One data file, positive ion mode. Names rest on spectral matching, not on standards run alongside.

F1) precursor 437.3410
strong (>30%): 437.3412 [C30H45O2+ precursor] 419.3303 [C30H43O+ loss of H2O]
medium (5-30%): 213.1269 [C15H17O+] 191.1430 [C13H19O+] 173.1324 [C13H17+] 185.1325 [C14H17+] 159.1170 [C12H15+] 259.2057 [C18H27O+] 133.1014 [C10H13+] 420.3336 203.1435 [C14H19O+] 353.2855 395.3291 [C28H43O+ loss of C2H2O] 175.1125 [C12H15O+] 121.1011 [C9H13+] 263.1795 [C20H23+] 201.1274 [C14H17O+] 161.1323 [C12H17+] 183.1164 [C14H15+] 231.1371 [C15H19O2+] 281.1892 [C20H25O+] 187.1478 [C14H19+] 149.0956 [C10H13O+] 137.1324 [C10H17+] 377.3191 [C28H41+ loss of C2H4O2] 215.1798 [C16H23+] 157.1007 [C12H13+] 299.2009 [C20H27O2+]
ID: C30H45O2+; most likely C30H44O2 as [M+H]+. No structure assigned. Class: Prenol lipids. It comes off at 8.2 min.

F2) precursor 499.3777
strong (>30%): 165.0907 [C10H13O2+] 109.1015 [C8H13+] 217.1587 [C15H21O+] 437.3403 [C30H45O2+ loss of C2H6O2] 215.1429 [C15H19O+] 163.1476 [C12H19+] 149.1322 [C11H17+] 439.3534 421.3458 [C30H45O+ loss of C2H6O3] 203.1438 [C14H19O+] 205.1956 [C15H25+] 201.1271 [C14H17O+] 121.1012 [C9H13+] 137.0966 [C9H13O+] 95.0861 [C7H11+] 438.3430 189.1632 [C14H21+]
medium (5-30%): 411.3610 [C29H47O+ loss of C3H4O3] 133.0642 [C9H9O+] 123.1173 [C9H15+] 151.0758 [C9H11O2+] 229.1583 [C16H21O+] 175.1117 [C12H15O+] 175.1477 [C13H19+] 135.1173 [C10H15+] 187.1474 [C14H19+] 219.2097 [C16H27+] 137.1330 [C10H17+]
ID: Composition C32H51O4+; not identified further. It comes off at 8.0 min.

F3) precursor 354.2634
strong (>30%): 182.1170 [C10H16NO2+] 200.1282 [C10H18NO3+]
medium (5-30%): 165.0898 312.2495 136.1135 154.1227 [C9H16NO+] 183.1018 [C10H15O3+] 109.1031 119.0852 [C9H11+] 183.1204 242.1356 201.1345 224.1279 [C12H18NO3+] 164.1076 [C10H14NO+] 137.0952 [C9H13O+] 294.2472
weak (<5%): 206.1176 121.1019 [C9H13+] 155.1041 147.0787 178.1226
ID: Composition C20H36NO4+; not identified further. It comes off at 6.1 min.

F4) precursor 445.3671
strong (>30%): 287.2003 [C19H27O2+] 427.3575 [C29H47O2+ loss of H2O] 147.1169 [C11H15+] 191.1059 [C12H15O2+] 145.1016 [C11H13+] 159.1168 [C12H15+] 409.3445 [C29H45O+ loss of 2 H2O] 191.1774 175.1118 [C12H15O+] 173.0954 [C12H13O+] 109.1012 [C8H13+] 133.1008 [C10H13+] 95.0855 [C7H11+] 121.1008 [C9H13+] 149.1318 [C11H17+] 135.1180 269.1895 203.1797 [C15H23+] 107.0859 [C8H11+] 393.3507 179.1040 157.1019 [C12H13+] 255.1751 217.1923 187.1473 [C14H19+] 131.0857 [C10H11+] 185.1336 163.1496
ID: Composition C29H49O3+; not identified further. Class: Steroids and steroid derivatives. It comes off at 8.3 min.

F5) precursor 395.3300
strong (>30%): 211.1482 [C16H19+] 197.1323 [C15H17+] 199.1475 [C15H19+] 225.1642 [C17H21+] 185.1323 [C14H17+] 157.1009 [C12H13+] 183.1170 [C14H15+] 213.1638 [C16H21+] 251.1793 [C19H23+] 253.1960 [C19H25+] 223.1485 [C17H19+] 377.3212 [C28H41+ loss of H2O] 171.1171 [C13H15+] 195.1164 [C15H15+] 209.1320 [C16H17+] 239.1801 [C18H23+] 293.2280 159.1158 [C12H15+]
medium (5-30%): 169.1018 [C13H13+] 109.1006 [C8H13+] 237.1629 [C18H21+] 145.1018 [C11H13+] 155.0861 [C12H11+] 279.2111 [C21H27+] 395.3288 [C28H43O+ precursor] 173.1325 [C13H17+] 143.0852 [C11H11+] 123.1159 [C9H15+]
ID: Composition C28H43O+; not identified further. Class: Steroids and steroid derivatives. It comes off at 7.9 min.

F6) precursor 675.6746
strong (>30%): 338.3407 [C22H44NO+] 321.3143 [C22H41O+] 303.3046 [C22H39+]
medium (5-30%): 339.3448 322.3205 121.1009 [C9H13+] 97.1017 [C7H13+] 149.1319 [C11H17+] 135.1173 [C10H15+] 114.0912 [C6H12NO+] 163.1482 [C12H19+] 111.1162 [C8H15+] 177.1638 [C13H21+] 100.0761 [C5H10NO+] 254.2465 [C16H32NO+] 95.0845 [C7H11+] 304.3085 142.1217 [C8H16NO+] 139.1118 [C9H15O+] 128.1076 [C7H14NO+] 109.1006 [C8H13+] 153.1276 [C10H17O+] 156.1387 [C9H18NO+] 170.1542 [C10H20NO+] 212.2017 [C13H26NO+] 226.2153 [C14H28NO+] 123.1164 [C9H15+] 240.2331 [C15H30NO+]
ID: Composition C44H87N2O2+; not identified further. Class: Fatty Acyls. It comes off at 8.4 min.

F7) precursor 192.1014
strong (>30%): 192.1018 [C11H14NO2+ precursor] 150.0904 [C9H12NO+ loss of C2H2O]
medium (5-30%): 134.0594 [C8H8NO+ loss of C3H6O] 181.0744 149.0828 [C9H11NO+•] 135.0435 [C8H7O2+ loss of C3H7N] 174.0920 [C11H12NO+ loss of H2O]
weak (<5%): 107.0729 [C7H9N+•] 108.0795 151.0948 122.0614 105.0706 [C8H9+ loss of C3H5NO2] 98.0987 147.0979 149.0152 121.0858 133.0651 [C9H9O+ loss of C2H5NO] 174.9580 164.0712 [C9H10NO2+ loss of C2H4] 135.1189 145.1104 115.0575 175.0957 190.0902 119.9658 134.0239 109.0865 119.0773
ID: Composition C11H14NO2+; not identified further. Class: Pyridines and derivatives. It comes off at 2.3 min.

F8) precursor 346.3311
strong (>30%): 310.3104 [C20H40NO+ loss of 2 H2O] 328.3203 [C20H42NO2+ loss of H2O] 292.2985 [C20H38N+ loss of 3 H2O] 346.3343 [C20H44NO3+ precursor] 298.3103 [C19H40NO+ loss of CH4O2] 280.2991 [C19H38N+ loss of CH6O3]
medium (5-30%): 282.3157 [C19H40N+ loss of CH2O2 + H2O] 95.0881 283.3145 109.1011 [C8H13+] 105.0357 293.2991 311.3098 106.0362 107.0871 266.2834 [C18H36N+ loss of C2H8O3] 329.3219 273.1028 196.2044 285.3024 299.3210 218.0358 230.8764 344.3238 117.0779 190.0953 123.1188 197.0522
ID: C20H44NO3+; most likely C20H43NO3 as [M+H]+. No structure assigned. It comes off at 6.1 min.

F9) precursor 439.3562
strong (>30%): 439.3564 [C30H47O2+ precursor]
medium (5-30%): 287.2365 [C20H31O+] 233.1900 [C16H25O+] 149.0957 [C10H13O+] 233.1527 [C15H21O2+] 189.1638 [C14H21+] 207.1742 [C14H23O+] 121.1014 [C9H13+] 175.1480 [C13H19+] 109.1010 [C8H13+] 215.1790 [C16H23+]
weak (<5%): 301.2166 [C20H29O2+] 205.1579 [C14H21O+] 421.3452 [C30H45O+ loss of H2O] 177.1274 [C12H17O+] 137.1328 [C10H17+] 135.1169 [C10H15+] 191.1785 [C14H23+] 123.1162 [C9H15+] 149.1326 [C11H17+] 95.0853 [C7H11+] 205.1955 [C15H25+] 133.1007 [C10H13+] 147.1166 [C11H15+] 187.1469 191.1435 [C13H19O+] 163.1115 [C11H15O+] 288.2387
ID: Composition C30H47O2+; not identified further. Class: Prenol lipids. It comes off at 8.3 min.

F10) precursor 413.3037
strong (>30%): 183.1170 [C14H15+] 211.1475 [C16H19+] 197.1322 [C15H17+] 199.1479 [C15H19+] 223.1467 213.1638 [C16H21+] 225.1657 195.1176 [C15H15+] 251.1790 [C19H23+] 279.2084 157.1017 [C12H13+] 237.1634 [C18H21+] 198.1396 [C15H18+•] 269.1915 185.1326 [C14H17+] 143.0853 [C11H11+] 169.1045 209.1323 [C16H17+] 145.1002 [C11H13+] 184.1229 227.1436 [C16H19O+]
medium (5-30%): 171.1179 250.1676 221.1345 361.2837 212.1550 [C16H20+•] 252.1820 239.1819
ID: Composition C27H41O3+; not identified further. Class: Steroids and steroid derivatives. It comes off at 5.9 min.

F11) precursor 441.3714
strong (>30%): 109.1008 [C8H13+] 405.3521 [C30H45+ loss of 2 H2O] 95.0857 [C7H11+] 189.1632 [C14H21+] 159.1173 [C12H15+] 121.1014 [C9H13+] 135.1172 [C10H15+] 137.1311 149.1322 [C11H17+] 175.1461 187.1487 [C14H19+] 177.1647 173.1326 [C13H17+] 147.1176 [C11H15+] 423.3653 107.0846 [C8H11+] 119.0859 [C9H11+] 205.1953 [C15H25+] 133.1014 [C10H13+] 201.1646 [C15H21+] 161.1299 245.2254 [C18H29+] 191.1796 [C14H23+] 123.1164 [C9H15+] 203.1788 [C15H23+] 199.1490 213.1636 [C16H21+] 163.1478 [C12H19+]
ID: Composition C30H49O2+; not identified further. Class: Prenol lipids. It comes off at 7.6 min.

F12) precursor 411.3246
strong (>30%): 191.1067 [C12H15O2+] 173.0961 [C12H13O+] 175.1117 [C12H15O+]
medium (5-30%): 192.1121 174.1007 393.3163 [C28H41O+ loss of H2O] 213.1273 [C15H17O+] 215.1435 [C15H19O+] 227.1430 [C16H19O+] 241.1574 [C17H21O+] 187.1122 [C13H15O+] 145.0994 133.1024 411.3299 [C28H43O2+ precursor]
weak (<5%): 394.3181 123.1168 [C9H15+] 149.1310 109.1013 135.1160 137.1325 155.0867 147.1212 95.0874 176.1151 229.1593 201.1267
ID: Composition C28H43O2+; not identified further. Class: Steroids and steroid derivatives. It comes off at 7.5 min.

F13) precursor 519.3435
strong (>30%): 519.3433 [C32H48NaO4+ precursor] 459.3220 [C30H44NaO2+ loss of C2H4O2] 460.3259
medium (5-30%): 479.3396 109.1026 461.3340 477.3354 149.0986 205.1949 [C15H25+] 424.3640
weak (<5%): 149.1317 [C11H17+] 517.3542 163.1494 95.0827 150.0924 199.1461 191.1427 [C13H19O+] 192.1832 189.1728 203.1820 219.2079 205.1587 220.0976 405.3579 257.2287 165.0947 177.1650 496.3370
ID: Composition C32H48NaO4+; not identified further. Another ion of the same compound would help confirm this. It comes off at 8.0 min.

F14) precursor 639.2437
strong (>30%): 552.2361 639.2458 [C35H35N4O8+ precursor] 579.2233 [C33H31N4O6+ loss of C2H4O2] 517.2214 535.2322 580.2288 [C33H32N4O6+•] 622.2415 [C35H34N4O7+•] 553.2401 621.2313 [C35H33N4O7+ loss of H2O]
medium (5-30%): 479.2089 490.2039 536.2355 480.2206 562.2209 507.2406 [C31H31N4O3+] 506.2049 561.2098 595.2575 [C34H35N4O6+ loss of CO2] 491.2448 465.1846 508.2393 518.2346 [C34H32NO4+] 563.2156 491.2005 [C34H25N3O+•] 466.1997 [C30H28NO4+] 523.2336 133.1063 540.2432
ID: C35H35N4O8+; most likely C35H34N4O8 as [M+H]+. No structure assigned. Class: Tetrapyrroles and derivatives. It comes off at 6.8 min.

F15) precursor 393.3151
strong (>30%): 249.1642 [C19H21+] 250.1701 [C19H22+•] 235.1476 [C18H19+] 251.1774 157.1014 [C12H13+] 209.1320 [C16H17+] 375.3043 [C28H39+ loss of H2O] 195.1161 [C15H15+] 223.1469 [C17H19+]
medium (5-30%): 197.1315 [C15H17+] 211.1455 221.1324 [C17H17+] 234.1391 [C18H18+•] 208.1255 [C16H16+•] 183.1185 210.1401 [C16H18+•] 376.3082 222.1394 [C17H18+•] 159.1181 236.1547 [C18H20+•] 207.1157 [C16H15+] 267.1769 175.1111 [C12H15O+] 181.1019 [C14H13+] 182.1073 133.1001 [C10H13+] 252.1816 145.1016 [C11H13+]
ID: Best ion formula, uncertain: C28H41O+. It comes off at 8.0 min.

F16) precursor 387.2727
strong (>30%): 205.1307 [C10H18N2NaO+]
medium (5-30%): 178.1199 [C9H17NNaO+] 206.1338
ID: Composition C20H36N4NaO2+; not identified further. It comes off at 3.5 min.

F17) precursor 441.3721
strong (>30%): 441.3721 [C30H49O2+ precursor]
medium (5-30%): 149.0959 [C10H13O+] 287.2366 [C20H31O+] 109.1008 [C8H13+] 121.1010 [C9H13+] 423.3599 [C30H47O+ loss of H2O] 123.1165 [C9H15+] 233.1906 [C16H25O+] 205.1945 [C15H25+] 191.1792 [C14H23+] 149.1336 135.1157 189.1641 [C14H21+] 175.1463 219.1725 217.1582 [C15H21O+] 215.1793 [C16H23+] 219.2114 [C16H27+] 177.1643 [C13H21+] 235.1704 133.1014 [C10H13+] 95.0860 [C7H11+] 201.1646 [C15H21+] 203.1780 147.1151 145.1006 [C11H13+] 173.1346 424.3636
ID: C30H49O2+; most likely C30H48O2 as [M+H]+. No structure assigned. Class: Prenol lipids. It comes off at 8.2 min.

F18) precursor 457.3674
strong (>30%): 95.0856 [C7H11+] 205.1948 [C15H25+] 109.1022 369.3187 135.1160 [C10H15+] 191.1788 [C14H23+] 121.1028 177.1651 149.1320 [C11H17+] 107.0848 [C8H11+] 177.1259 187.1488 [C14H19+] 111.1168 [C8H15+] 123.1173 [C9H15+] 147.1162 [C11H15+] 171.1186 175.1453 163.1133
medium (5-30%): 213.1634 [C16H21+] 191.1413 159.1149 137.1322 [C10H17+] 145.1015 [C11H13+] 217.1572 439.3578 [C30H47O2+ loss of H2O] 133.1010 [C10H13+] 203.1802 [C15H23+] 201.1633 [C15H21+]
ID: Composition C30H49O3+; not identified further. Class: Prenol lipids. It comes off at 8.5 min.

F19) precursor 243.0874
strong (>30%): 172.0867 [C10H10N3+ loss of C2HNO2] 216.0764 [C11H10N3O2+ loss of HCN] 243.0883 [C12H11N4O2+ precursor] 198.0657 [C11H8N3O+ loss of CH3NO]
medium (5-30%): 200.0810 [C11H10N3O+ loss of HNCO] 170.0708 [C10H8N3+ loss of C2H3NO2] 217.0806 145.0749 [C9H9N2+ loss of C3H2N2O2] 173.0898 199.0661 130.0638 157.0639 128.0480
weak (<5%): 190.0995 197.0804 144.0549
ID: C12H10N4O2, seen as [M+H]+. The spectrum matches lumichrome, Cc1cc2nc3nc(O)nc(O)c3nc2cc1C (MSI level 2). Belongs to Organoheterocyclic compounds > Pteridines and derivatives. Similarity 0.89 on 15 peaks. It comes off at 3.3 min.

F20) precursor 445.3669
strong (>30%): 427.3556 [C29H47O2+ loss of H2O] 191.1059 [C12H15O2+] 287.2000 [C19H27O2+] 269.1898 175.1117 [C12H15O+] 409.3452 [C29H45O+ loss of 2 H2O] 445.3676 [C29H49O3+ precursor] 135.1171 [C10H15+] 173.0954 [C12H13O+] 147.1160 [C11H15+] 161.0950 [C11H13O+] 109.1013 [C8H13+] 247.2420 [C18H31+]
medium (5-30%): 121.1005 [C9H13+] 199.1456 107.0865 259.1726 149.1316 [C11H17+] 201.1264 [C14H17O+] 227.1416 288.2039 145.1010 [C11H13+] 251.1817 428.3621 159.1152 225.1626 [C17H21+] 157.1001 [C12H13+] 241.1976
ID: Composition C29H49O3+; not identified further. Class: Steroids and steroid derivatives. It comes off at 6.6 min.

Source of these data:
Organism: Atta texana
MS platform: maXis
Study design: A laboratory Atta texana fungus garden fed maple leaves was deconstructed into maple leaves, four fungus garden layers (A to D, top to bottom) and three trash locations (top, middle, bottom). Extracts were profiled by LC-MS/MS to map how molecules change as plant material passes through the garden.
Run details: material: ant trash material; method: C18 reversed phase LC, maXis Q-TOF, ESI positive; extract: dichloromethane-methanol (2:1); setting: trash location TB
Data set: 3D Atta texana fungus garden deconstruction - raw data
